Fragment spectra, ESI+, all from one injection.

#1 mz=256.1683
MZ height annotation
159.0674 100
167.0860 18 C13H11+ loss of C4H11NO
172.0753 55 C11H10NO+ loss of C6H12
175.0590 20
184.0738 18 C12H10NO+ loss of C5H12
186.0873 19
188.0806 13
256.1691 20 C17H22NO+ (precursor)
Annotation: The ion is C17H22NO+. (p = 1.00). It comes off at 6.8 min.

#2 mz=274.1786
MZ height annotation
158.0581 5
159.0669 31
162.0524 6
172.0741 11 C11H10NO+
186.0901 15 C12H12NO+ loss of C5H12O
187.0927 5
214.1196 3
242.1577 2
274.1789 100 C17H24NO2+ (precursor)
Annotation: Ion C17H24NO2+, likely [M+H]+ of C17H23NO2; structure open. (p = 0.97). It comes off at 6.8 min.
Ranked candidates for C17H23NO2 [M+H]+: 2-n-octyl-4-hydroxyquinoline N-oxide, CCCCCCCCc1cc(O)c2ccccc2[n+]1[O-] (0.30); 2-heptyl-1-methoxy-4(1H)-quinolinone, CCCCCCCc1cc(=O)c2ccccc2n1OC (0.08); 2-(8-hydroxyoctyl)-1H-quinolin-4-one, O=c1cc(CCCCCCCCO)[nH]c2ccccc12 (0.05); something else (0.57)

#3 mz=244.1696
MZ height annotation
130.0648 1 C9H8N+
158.0591 1 C10H8NO+ (*Cc1cc(=O)c2ccccc2[nH]1)
159.0681 33
160.0718 4
172.0752 11 C11H10NO+ (*CCc1cc(=O)c2ccccc2[nH]1)
173.0819 3
186.0903 1 C12H12NO+ (*CCCc1cc(=O)c2ccccc2[nH]1)
244.1696 100 C16H22NO+ (precursor)
Annotation: Level 2: HHQ | C16H21NO | [M+H]+ | CCCCCCCc1cc(=O)c2ccccc2[nH]1 Stereochemistry is not determined. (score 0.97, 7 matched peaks). It comes off at 6.2 min.

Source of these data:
Organisms in the study include: Pseudomonas, Stenotrophomonas, Achromobacter
Instrument: maXis
Material: bacterial culture
Health: cystic fibrosis lung isolate
Title: MicrobialIsolates CFlungs
